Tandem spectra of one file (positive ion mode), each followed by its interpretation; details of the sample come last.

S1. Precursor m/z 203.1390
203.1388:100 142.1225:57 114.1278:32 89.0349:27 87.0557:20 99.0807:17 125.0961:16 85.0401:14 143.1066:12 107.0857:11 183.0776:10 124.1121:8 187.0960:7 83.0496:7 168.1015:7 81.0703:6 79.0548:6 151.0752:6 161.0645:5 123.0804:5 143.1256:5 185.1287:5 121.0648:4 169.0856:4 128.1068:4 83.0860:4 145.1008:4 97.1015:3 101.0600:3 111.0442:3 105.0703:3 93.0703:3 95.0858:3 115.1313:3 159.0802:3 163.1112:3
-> Composition C9H19N2O3+; not identified further. (p = 0.99). Eluted at 2.0 min.
Peak formulas, by exact mass: m/z 79.0548 C6H7+; m/z 81.0703 C6H9+; m/z 83.0496 C5H7O+; m/z 83.0860 C6H11+; m/z 85.0401 C3H5N2O+; m/z 87.0557 C3H7N2O+; m/z 89.0349 C2H5N2O2+; m/z 93.0703 C7H9+; m/z 95.0858 C7H11+; m/z 97.1015 C7H13+; m/z 99.0807 C6H11O+; m/z 101.0600 C5H9O2+; m/z 105.0703 C8H9+ (loss of CH10N2O3); m/z 107.0857 C8H11+ (loss of CH8N2O3); m/z 111.0442 C6H7O2+ (loss of C3H12N2O); m/z 114.1278 C7H16N+ (loss of C2H3NO3); m/z 121.0648 C8H9O+ (loss of CH10N2O2); m/z 124.1121 C8H14N+ (loss of CH5NO3); m/z 128.1068 C7H14NO+ (loss of C2H5NO2); m/z 142.1225 C8H16NO+ (loss of CH3NO2); m/z 143.1066 C8H15O2+ (loss of CH4N2O); m/z 168.1015 C9H14NO2+ (loss of H2O + NH3); m/z 185.1287 C9H17N2O2+ (loss of H2O); m/z 203.1388 precursor

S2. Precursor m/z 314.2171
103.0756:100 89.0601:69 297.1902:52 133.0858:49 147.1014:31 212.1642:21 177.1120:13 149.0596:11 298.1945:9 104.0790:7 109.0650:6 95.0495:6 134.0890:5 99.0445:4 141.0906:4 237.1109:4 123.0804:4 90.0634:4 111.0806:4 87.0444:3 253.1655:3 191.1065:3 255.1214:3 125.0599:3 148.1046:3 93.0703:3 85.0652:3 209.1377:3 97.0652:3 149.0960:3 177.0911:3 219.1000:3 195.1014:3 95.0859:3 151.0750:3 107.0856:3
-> Composition C13H32NO7+; not identified further. Class: Organooxygen compounds. (p = 1.00). Eluted at 2.0 min.
Peak formulas, by exact mass: m/z 89.0601 C4H9O2+; m/z 95.0495 C6H7O+; m/z 99.0445 C5H7O2+; m/z 103.0756 C5H11O2+; m/z 109.0650 C7H9O+; m/z 147.1014 C7H15O3+; m/z 149.0596 C9H9O2+; m/z 212.1642 C12H22NO2+; m/z 297.1902 C13H29O7+ (loss of NH3)

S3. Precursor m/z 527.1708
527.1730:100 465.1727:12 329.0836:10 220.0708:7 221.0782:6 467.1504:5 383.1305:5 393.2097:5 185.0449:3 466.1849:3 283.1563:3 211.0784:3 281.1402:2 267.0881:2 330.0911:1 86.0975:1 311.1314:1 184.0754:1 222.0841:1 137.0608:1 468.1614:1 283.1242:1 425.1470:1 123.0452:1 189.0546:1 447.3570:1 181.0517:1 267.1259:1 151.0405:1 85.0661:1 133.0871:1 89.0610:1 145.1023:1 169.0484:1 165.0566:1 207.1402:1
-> Ion C22H32NaO13+, likely [M+Na]+ of C22H32O13; structure open. Class: Saccharolipids. (p = 0.94). Eluted at 2.0 min.
Structure candidates for C22H32O13 [M+Na]+, most likely first: COc1cc(CCO)cc(OC)c1OC1OC(COC(=O)CC(C)(O)CC(=O)O)C(O)C(O)C1O (in silico) (10%); COc1cc(CC(O)CO)ccc1OC1OC(COC(=O)CC(C)(O)CC(=O)O)C(O)C(O)C1O (in silico) (4%); other (86%)
Peak formulas, by exact mass: m/z 123.0452 C7H7O2+; m/z 137.0608 C8H9O2+; m/z 145.1023 C11H13+; m/z 169.0484 C6H10NaO4+; m/z 185.0449 C8H9O5+; m/z 189.0546 C11H9O3+; m/z 220.0708 C10H13NaO4+•; m/z 221.0782 C10H14NaO4+; m/z 329.0836 C12H18NaO9+; m/z 383.1305 C16H24NaO9+; m/z 465.1727 C21H30NaO10+ (loss of CH2O3); m/z 527.1730 precursor

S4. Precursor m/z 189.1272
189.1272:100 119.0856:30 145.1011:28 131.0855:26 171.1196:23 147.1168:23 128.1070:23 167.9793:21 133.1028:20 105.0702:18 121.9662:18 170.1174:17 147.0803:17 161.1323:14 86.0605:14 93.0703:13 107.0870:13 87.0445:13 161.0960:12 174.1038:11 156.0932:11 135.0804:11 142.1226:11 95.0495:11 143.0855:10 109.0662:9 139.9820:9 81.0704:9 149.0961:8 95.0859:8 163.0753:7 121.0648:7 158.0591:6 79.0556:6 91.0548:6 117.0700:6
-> Composition C13H17O+; not identified further. (p = 1.00). Eluted at 2.0 min.
Peak formulas, by exact mass: m/z 81.0704 C6H9+; m/z 91.0548 C7H7+ (loss of C6H10O); m/z 93.0703 C7H9+ (loss of C6H8O); m/z 95.0495 C6H7O+ (loss of C7H10); m/z 95.0859 C7H11+ (loss of C6H6O); m/z 105.0702 C8H9+ (loss of C5H8O); m/z 117.0700 C9H9+ (loss of C4H8O); m/z 119.0856 C9H11+ (loss of C4H6O); m/z 121.0648 C8H9O+ (loss of C5H8); m/z 131.0855 C10H11+ (loss of C3H6O); m/z 135.0804 C9H11O+ (loss of C4H6); m/z 143.0855 C11H11+ (loss of C2H6O); m/z 145.1011 C11H13+ (loss of C2H4O); m/z 147.0803 C10H11O+ (loss of C3H6); m/z 147.1168 C11H15+ (loss of C2H2O); m/z 149.0961 C10H13O+ (loss of C3H4); m/z 156.0932 C12H12+•; m/z 161.0960 C11H13O+ (loss of C2H4); m/z 161.1323 C12H17+ (loss of CO); m/z 174.1038 C12H14O+•; m/z 189.1272 precursor

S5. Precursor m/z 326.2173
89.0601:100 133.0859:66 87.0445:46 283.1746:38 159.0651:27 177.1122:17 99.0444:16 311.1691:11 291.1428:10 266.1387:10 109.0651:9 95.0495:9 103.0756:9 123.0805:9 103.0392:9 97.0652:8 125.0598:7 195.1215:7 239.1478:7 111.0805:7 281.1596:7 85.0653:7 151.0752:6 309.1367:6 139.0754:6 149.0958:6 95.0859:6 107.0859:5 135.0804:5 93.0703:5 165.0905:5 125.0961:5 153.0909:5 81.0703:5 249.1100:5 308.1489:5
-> Composition C14H32NO7+; not identified further. This ion alone may not settle the call. (p = 0.91). Eluted at 2.1 min.
Peak formulas, by exact mass: m/z 81.0703 C6H9+; m/z 85.0653 C5H9O+; m/z 87.0445 C4H7O2+; m/z 89.0601 C4H9O2+; m/z 93.0703 C7H9+; m/z 95.0495 C6H7O+; m/z 95.0859 C7H11+; m/z 97.0652 C6H9O+; m/z 99.0444 C5H7O2+; m/z 103.0392 C4H7O3+; m/z 103.0756 C5H11O2+; m/z 107.0859 C8H11+; m/z 109.0651 C7H9O+; m/z 111.0805 C7H11O+; m/z 125.0598 C7H9O2+; m/z 135.0804 C9H11O+; m/z 139.0754 C8H11O2+; m/z 149.0958 C10H13O+; m/z 151.0752 C9H11O2+; m/z 153.0909 C9H13O2+; m/z 159.0651 C7H11O4+; m/z 165.0905 C10H13O2+; m/z 177.1122 C8H17O4+; m/z 281.1596 C12H25O7+ (loss of C2H7N); m/z 283.1746 C12H27O7+ (loss of C2H5N)

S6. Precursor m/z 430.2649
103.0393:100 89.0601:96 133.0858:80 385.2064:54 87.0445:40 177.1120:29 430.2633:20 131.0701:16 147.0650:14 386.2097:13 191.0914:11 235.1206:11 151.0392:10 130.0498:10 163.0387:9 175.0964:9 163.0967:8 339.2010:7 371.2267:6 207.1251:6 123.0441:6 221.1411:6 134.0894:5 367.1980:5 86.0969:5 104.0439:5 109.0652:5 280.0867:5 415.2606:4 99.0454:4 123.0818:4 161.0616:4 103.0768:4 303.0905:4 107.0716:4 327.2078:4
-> Ion C18H40NO10+, likely [M+NH4]+ of C18H36O10; structure open. (p = 0.93). Eluted at 2.1 min.
Structure candidates for C18H36O10 [M+NH4]+, most likely first: CCOC(=O)COCCOCCOCCOCCOCCOCCOCCO (35%); COC(=O)CCOCCOCCOCCOCCOCCOCCOCCO (13%); other (52%)
Peak formulas, by exact mass: m/z 87.0445 C4H7O2+; m/z 89.0601 C4H9O2+; m/z 103.0393 C4H7O3+; m/z 109.0652 C7H9O+; m/z 123.0441 C7H7O2+; m/z 131.0701 C6H11O3+; m/z 147.0650 C6H11O4+; m/z 151.0392 C8H7O3+; m/z 163.0387 C9H7O3+; m/z 163.0967 C7H15O4+; m/z 175.0964 C8H15O4+; m/z 177.1120 C8H17O4+; m/z 191.0914 C8H15O5+; m/z 235.1206 C13H17NO3+•; m/z 339.2010 C15H31O8+ (loss of C3H9NO2); m/z 367.1980 C16H31O9+ (loss of C2H9NO); m/z 371.2267 C16H35O9+ (loss of C2H5NO); m/z 385.2064 C16H33O10+ (loss of C2H7N); m/z 430.2633 precursor

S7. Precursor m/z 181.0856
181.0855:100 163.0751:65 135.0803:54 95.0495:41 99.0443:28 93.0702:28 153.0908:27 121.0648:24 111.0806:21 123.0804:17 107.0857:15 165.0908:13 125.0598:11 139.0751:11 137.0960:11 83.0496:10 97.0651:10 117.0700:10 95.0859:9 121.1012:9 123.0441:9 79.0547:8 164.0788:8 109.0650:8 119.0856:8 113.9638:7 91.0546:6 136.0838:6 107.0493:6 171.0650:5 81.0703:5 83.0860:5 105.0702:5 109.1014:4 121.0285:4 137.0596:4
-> Composition C10H13O3+; not identified further. (p = 1.00). Eluted at 2.1 min.
Peak formulas, by exact mass: m/z 79.0547 C6H7+; m/z 81.0703 C6H9+; m/z 83.0496 C5H7O+ (loss of C5H6O2); m/z 83.0860 C6H11+ (loss of C4H2O3); m/z 91.0546 C7H7+ (loss of C3H6O3); m/z 93.0702 C7H9+ (loss of C3H4O3); m/z 95.0495 C6H7O+ (loss of C4H6O2); m/z 95.0859 C7H11+ (loss of C3H2O3); m/z 97.0651 C6H9O+ (loss of C4H4O2); m/z 99.0443 C5H7O2+ (loss of C5H6O); m/z 105.0702 C8H9+ (loss of C2H4O3); m/z 107.0493 C7H7O+ (loss of C3H6O2); m/z 107.0857 C8H11+ (loss of C2H2O3); m/z 109.0650 C7H9O+ (loss of C3H4O2); m/z 109.1014 C8H13+ (loss of C2O3); m/z 111.0806 C7H11O+ (loss of C3H2O2); m/z 117.0700 C9H9+ (loss of CH2O2 + H2O); m/z 119.0856 C9H11+ (loss of CH2O3); m/z 121.0285 C7H5O2+ (loss of C3H8O); m/z 121.0648 C8H9O+ (loss of C2H4O2); m/z 123.0441 C7H7O2+ (loss of C3H6O); m/z 125.0598 C7H9O2+ (loss of C3H4O); m/z 135.0803 C9H11O+ (loss of CH2O2); m/z 137.0596 C8H9O2+ (loss of C2H4O); m/z 137.0960 C9H13O+ (loss of CO2); m/z 139.0751 C8H11O2+ (loss of C2H2O); m/z 153.0908 C9H13O2+ (loss of CO); m/z 163.0751 C10H11O2+ (loss of H2O); m/z 181.0855 precursor

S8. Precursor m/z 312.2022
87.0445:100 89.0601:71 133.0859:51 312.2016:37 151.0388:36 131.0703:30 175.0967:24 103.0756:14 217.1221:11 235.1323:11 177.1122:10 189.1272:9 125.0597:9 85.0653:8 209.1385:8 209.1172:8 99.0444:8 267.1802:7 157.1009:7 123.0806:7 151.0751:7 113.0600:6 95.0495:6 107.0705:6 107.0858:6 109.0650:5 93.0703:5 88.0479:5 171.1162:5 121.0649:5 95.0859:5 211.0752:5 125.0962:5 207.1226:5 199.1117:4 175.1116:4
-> Ion C13H30NO7+, likely [M+NH4]+ of C13H26O7; structure open. (p = 0.95). Eluted at 2.1 min.
Structure candidates for C13H26O7 [M+NH4]+, most likely first: COCCOCCOCCOCCOCCC(=O)OC (23%); OCCOCCOCCOCCOCCOCC1CO1 (4%); other (73%)
Peak formulas, by exact mass: m/z 85.0653 C5H9O+; m/z 87.0445 C4H7O2+; m/z 89.0601 C4H9O2+; m/z 93.0703 C7H9+; m/z 95.0495 C6H7O+; m/z 95.0859 C7H11+; m/z 99.0444 C5H7O2+; m/z 103.0756 C5H11O2+; m/z 107.0705 C4H11O3+; m/z 107.0858 C8H11+; m/z 109.0650 C7H9O+; m/z 113.0600 C6H9O2+; m/z 121.0649 C8H9O+; m/z 125.0597 C7H9O2+; m/z 131.0703 C6H11O3+; m/z 151.0388 C8H7O3+; m/z 151.0751 C9H11O2+; m/z 157.1009 C12H13+; m/z 177.1122 C8H17O4+; m/z 207.1226 C9H19O5+; m/z 209.1172 C12H17O3+; m/z 209.1385 C9H21O5+; m/z 267.1802 C12H27O6+ (loss of CH3NO); m/z 312.2016 precursor

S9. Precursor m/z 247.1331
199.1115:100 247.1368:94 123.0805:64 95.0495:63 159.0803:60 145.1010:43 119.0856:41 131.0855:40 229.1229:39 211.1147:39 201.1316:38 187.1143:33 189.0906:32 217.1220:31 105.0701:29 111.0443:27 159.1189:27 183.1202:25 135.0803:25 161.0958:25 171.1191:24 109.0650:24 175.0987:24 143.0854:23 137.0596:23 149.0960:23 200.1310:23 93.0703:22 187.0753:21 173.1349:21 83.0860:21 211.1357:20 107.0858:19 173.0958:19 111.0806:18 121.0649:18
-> Not annotated. Eluted at 2.1 min.

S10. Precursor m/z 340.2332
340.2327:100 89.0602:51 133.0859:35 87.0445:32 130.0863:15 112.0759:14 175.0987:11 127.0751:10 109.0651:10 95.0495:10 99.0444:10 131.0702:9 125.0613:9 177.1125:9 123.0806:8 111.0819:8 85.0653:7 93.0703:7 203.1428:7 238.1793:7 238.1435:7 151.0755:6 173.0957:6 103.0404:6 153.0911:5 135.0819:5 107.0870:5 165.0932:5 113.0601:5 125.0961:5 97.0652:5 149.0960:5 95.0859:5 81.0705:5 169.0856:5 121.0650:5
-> Composition C15H34NO7+; not identified further. (p = 0.93). Eluted at 2.1 min.
Peak formulas, by exact mass: m/z 81.0705 C6H9+; m/z 85.0653 C5H9O+; m/z 87.0445 C4H7O2+; m/z 89.0602 C4H9O2+; m/z 93.0703 C7H9+; m/z 95.0495 C6H7O+; m/z 95.0859 C7H11+; m/z 97.0652 C6H9O+; m/z 99.0444 C5H7O2+; m/z 109.0651 C7H9O+; m/z 113.0601 C6H9O2+; m/z 121.0650 C8H9O+; m/z 127.0751 C7H11O2+; m/z 131.0702 C6H11O3+; m/z 149.0960 C10H13O+; m/z 151.0755 C9H11O2+; m/z 153.0911 C9H13O2+; m/z 169.0856 C9H13O3+; m/z 173.0957 C12H13O+; m/z 175.0987 C11H13NO+•; m/z 177.1125 C8H17O4+; m/z 238.1435 C13H20NO3+; m/z 340.2327 precursor

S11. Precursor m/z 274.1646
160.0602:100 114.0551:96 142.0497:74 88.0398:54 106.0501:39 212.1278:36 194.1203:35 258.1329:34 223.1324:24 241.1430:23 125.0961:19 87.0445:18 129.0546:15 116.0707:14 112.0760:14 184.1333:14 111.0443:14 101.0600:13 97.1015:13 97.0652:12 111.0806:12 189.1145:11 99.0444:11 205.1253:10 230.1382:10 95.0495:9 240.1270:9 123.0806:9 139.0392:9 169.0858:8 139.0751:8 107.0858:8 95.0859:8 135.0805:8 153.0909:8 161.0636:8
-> Composition C13H24NO5+; not identified further. Class: Carboxylic acids and derivatives. (p = 0.99). Eluted at 2.1 min.
Peak formulas, by exact mass: m/z 87.0445 C4H7O2+; m/z 88.0398 C3H6NO2+; m/z 95.0495 C6H7O+; m/z 95.0859 C7H11+; m/z 97.0652 C6H9O+; m/z 97.1015 C7H13+; m/z 99.0444 C5H7O2+; m/z 101.0600 C5H9O2+; m/z 106.0501 C3H8NO3+; m/z 107.0858 C8H11+; m/z 111.0443 C6H7O2+; m/z 111.0806 C7H11O+; m/z 112.0760 C6H10NO+; m/z 114.0551 C5H8NO2+; m/z 116.0707 C5H10NO2+; m/z 129.0546 C6H9O3+; m/z 135.0805 C9H11O+; m/z 139.0392 C7H7O3+; m/z 139.0751 C8H11O2+; m/z 142.0497 C6H8NO3+; m/z 153.0909 C9H13O2+; m/z 160.0602 C6H10NO4+; m/z 169.0858 C9H13O3+; m/z 184.1333 C10H18NO2+ (loss of C3H6O3); m/z 189.1145 C12H15NO+•; m/z 212.1278 C11H18NO3+ (loss of C2H6O2); m/z 230.1382 C11H20NO4+ (loss of C2H4O); m/z 258.1329 C12H20NO5+ (loss of CH4)

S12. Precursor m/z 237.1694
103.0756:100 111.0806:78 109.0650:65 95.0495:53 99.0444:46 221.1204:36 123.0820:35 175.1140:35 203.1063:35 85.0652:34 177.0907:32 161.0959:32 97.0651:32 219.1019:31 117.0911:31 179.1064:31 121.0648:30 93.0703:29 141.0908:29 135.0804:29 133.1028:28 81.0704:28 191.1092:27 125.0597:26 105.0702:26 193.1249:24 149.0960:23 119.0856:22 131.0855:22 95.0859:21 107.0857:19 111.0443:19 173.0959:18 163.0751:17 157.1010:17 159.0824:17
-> Ion C11H25O5+, likely [M+H]+ of C11H24O5; structure open. (p = 0.94). Eluted at 2.1 min.
Structure candidates for C11H24O5 [M+H]+, most likely first: CC(O)COC(C)COC(C)COCCO (6%); COCCOCCCOCCOCCOC (in silico) (4%); other (90%)
Peak formulas, by exact mass: m/z 81.0704 C6H9+; m/z 85.0652 C5H9O+; m/z 93.0703 C7H9+; m/z 95.0495 C6H7O+; m/z 95.0859 C7H11+; m/z 97.0651 C6H9O+; m/z 99.0444 C5H7O2+; m/z 103.0756 C5H11O2+; m/z 105.0702 C8H9+; m/z 107.0857 C8H11+; m/z 109.0650 C7H9O+; m/z 111.0443 C6H7O2+; m/z 111.0806 C7H11O+; m/z 117.0911 C6H13O2+; m/z 119.0856 C9H11+; m/z 121.0648 C8H9O+; m/z 125.0597 C7H9O2+; m/z 135.0804 C9H11O+; m/z 141.0908 C8H13O2+ (loss of C3H12O3); m/z 149.0960 C10H13O+ (loss of CH12O4)

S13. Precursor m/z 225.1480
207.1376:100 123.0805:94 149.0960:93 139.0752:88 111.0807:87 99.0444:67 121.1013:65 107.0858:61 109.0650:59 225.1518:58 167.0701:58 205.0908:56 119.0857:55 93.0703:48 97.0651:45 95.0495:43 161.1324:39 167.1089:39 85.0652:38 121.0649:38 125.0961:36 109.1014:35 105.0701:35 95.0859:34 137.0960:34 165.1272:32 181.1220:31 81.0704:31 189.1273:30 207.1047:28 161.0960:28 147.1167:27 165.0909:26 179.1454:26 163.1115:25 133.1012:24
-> No confident match or formula. Eluted at 2.1 min.

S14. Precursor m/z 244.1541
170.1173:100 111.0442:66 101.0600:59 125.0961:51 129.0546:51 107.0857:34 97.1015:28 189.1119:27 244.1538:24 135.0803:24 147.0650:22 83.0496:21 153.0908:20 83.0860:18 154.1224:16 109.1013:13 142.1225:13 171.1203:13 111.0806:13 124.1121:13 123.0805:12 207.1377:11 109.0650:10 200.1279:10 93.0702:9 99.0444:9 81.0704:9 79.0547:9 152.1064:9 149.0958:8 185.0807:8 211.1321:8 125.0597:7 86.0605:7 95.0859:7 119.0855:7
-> Composition C12H22NO4+; not identified further. (p = 1.00). Eluted at 2.2 min.
Peak formulas, by exact mass: m/z 79.0547 C6H7+; m/z 81.0704 C6H9+; m/z 83.0496 C5H7O+; m/z 83.0860 C6H11+; m/z 93.0702 C7H9+; m/z 95.0859 C7H11+; m/z 97.1015 C7H13+; m/z 99.0444 C5H7O2+; m/z 101.0600 C5H9O2+; m/z 107.0857 C8H11+; m/z 109.0650 C7H9O+; m/z 109.1013 C8H13+; m/z 111.0442 C6H7O2+; m/z 111.0806 C7H11O+; m/z 119.0855 C9H11+; m/z 125.0597 C7H9O2+; m/z 129.0546 C6H9O3+; m/z 135.0803 C9H11O+; m/z 147.0650 C6H11O4+ (loss of C6H11N); m/z 149.0958 C10H13O+ (loss of C2H9NO3); m/z 152.1064 C9H14NO+ (loss of C3H8O3); m/z 153.0908 C9H13O2+ (loss of C3H9NO2); m/z 154.1224 C9H16NO+ (loss of C3H6O3); m/z 170.1173 C9H16NO2+ (loss of C3H6O2); m/z 185.0807 C9H13O4+ (loss of C3H9N); m/z 189.1119 C9H17O4+ (loss of C3H5N); m/z 200.1279 C10H18NO3+ (loss of C2H4O); m/z 244.1538 precursor

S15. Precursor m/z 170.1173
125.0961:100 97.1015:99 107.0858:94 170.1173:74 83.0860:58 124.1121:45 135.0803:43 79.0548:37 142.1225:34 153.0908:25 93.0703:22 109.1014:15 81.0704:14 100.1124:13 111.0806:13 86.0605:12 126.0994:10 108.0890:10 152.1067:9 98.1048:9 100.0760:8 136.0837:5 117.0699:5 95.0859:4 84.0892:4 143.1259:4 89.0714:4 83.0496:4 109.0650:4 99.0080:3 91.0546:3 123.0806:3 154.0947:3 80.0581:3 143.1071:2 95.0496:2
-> Composition C9H16NO2+; not identified further. (p = 1.00) Co-elutes with S14, which gives this ion as a fragment: possibly formed in the source. Eluted at 2.2 min.
Peak formulas, by exact mass: m/z 79.0548 C6H7+ (loss of C3H9NO2); m/z 81.0704 C6H9+ (loss of C3H7NO2); m/z 83.0860 C6H11+ (loss of C3H5NO2); m/z 86.0605 C4H8NO+ (loss of C5H8O); m/z 93.0703 C7H9+ (loss of C2H7NO2); m/z 95.0859 C7H11+ (loss of C2H5NO2); m/z 97.1015 C7H13+ (loss of C2H3NO2); m/z 100.0760 C5H10NO+ (loss of C4H6O); m/z 100.1124 C6H14N+ (loss of C3H2O2); m/z 107.0858 C8H11+ (loss of CH5NO2); m/z 109.1014 C8H13+ (loss of CH3NO2); m/z 111.0806 C7H11O+ (loss of C2H5NO); m/z 117.0699 C9H9+ (loss of 2 H2O + NH3); m/z 124.1121 C8H14N+ (loss of CH2O2); m/z 135.0803 C9H11O+ (loss of H2O + NH3); m/z 142.1225 C8H16NO+ (loss of CO); m/z 152.1067 C9H14NO+ (loss of H2O); m/z 153.0908 C9H13O2+ (loss of NH3); m/z 170.1173 precursor

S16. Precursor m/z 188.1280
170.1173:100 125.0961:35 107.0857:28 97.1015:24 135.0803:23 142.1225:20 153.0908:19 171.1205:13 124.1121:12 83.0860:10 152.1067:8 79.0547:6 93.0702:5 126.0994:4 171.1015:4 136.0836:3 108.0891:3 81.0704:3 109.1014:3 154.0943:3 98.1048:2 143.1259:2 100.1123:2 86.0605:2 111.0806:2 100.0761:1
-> Composition C9H18NO3+; not identified further. Class: Fatty Acyls. (p = 1.00). Eluted at 2.2 min.
Peak formulas, by exact mass: m/z 79.0547 C6H7+; m/z 83.0860 C6H11+; m/z 93.0702 C7H9+ (loss of C2H9NO3); m/z 97.1015 C7H13+ (loss of C2H5NO3); m/z 107.0857 C8H11+ (loss of CH7NO3); m/z 124.1121 C8H14N+ (loss of CH2O2 + H2O); m/z 135.0803 C9H11O+ (loss of 2 H2O + NH3); m/z 142.1225 C8H16NO+ (loss of CH2O2); m/z 152.1067 C9H14NO+ (loss of 2 H2O); m/z 153.0908 C9H13O2+ (loss of H2O + NH3); m/z 170.1173 C9H16NO2+ (loss of H2O)

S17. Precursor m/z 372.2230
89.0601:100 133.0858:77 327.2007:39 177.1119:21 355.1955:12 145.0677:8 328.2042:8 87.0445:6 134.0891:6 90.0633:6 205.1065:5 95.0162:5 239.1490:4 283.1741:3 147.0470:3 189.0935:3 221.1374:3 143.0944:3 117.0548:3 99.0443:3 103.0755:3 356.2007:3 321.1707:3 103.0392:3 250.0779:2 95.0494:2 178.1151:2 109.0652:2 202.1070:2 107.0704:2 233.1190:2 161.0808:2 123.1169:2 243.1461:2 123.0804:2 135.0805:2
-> Ion C15H34NO9+, likely [M+NH4]+ of C15H30O9; structure open. Class: Carboxylic acids and derivatives. (p = 0.95). Eluted at 2.2 min.
Structure candidates for C15H30O9 [M+NH4]+, most likely first: O=C(O)CCOCCOCCOCCOCCOCCOCCO (43%); COC(=O)COCCOCCOCCOCCOCCOCCO (9%); other (48%)
Peak formulas, by exact mass: m/z 87.0445 C4H7O2+; m/z 89.0601 C4H9O2+; m/z 177.1119 C8H17O4+; m/z 327.2007 C14H31O8+ (loss of CH3NO); m/z 355.1955 C15H31O9+ (loss of NH3)

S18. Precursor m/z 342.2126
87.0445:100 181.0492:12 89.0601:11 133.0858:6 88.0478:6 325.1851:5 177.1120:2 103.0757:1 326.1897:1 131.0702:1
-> Ion C14H32NO8+, likely [M+NH4]+ of C14H28O8; structure open. (p = 0.96). Eluted at 2.2 min.
Structure candidates for C14H28O8 [M+NH4]+, most likely first: formylmethyl hexaethylene glycol, O=CCOCCOCCOCCOCCOCCOCCO (10%); CC(=O)OCCOCCOCCOCCOCCOCCO (in silico) (3%); other (87%)
Peak formulas, by exact mass: m/z 87.0445 C4H7O2+; m/z 89.0601 C4H9O2+; m/z 181.0492 C9H9O4+; m/z 325.1851 C14H29O8+ (loss of NH3)

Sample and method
Source given for the study: environmental samples
MS platform: Q Exactive
Sample: extract: 50% ethanol swab; setting: roommates apartment; material: surface swab
Dataset: MS Human Habitat Group 4
Repository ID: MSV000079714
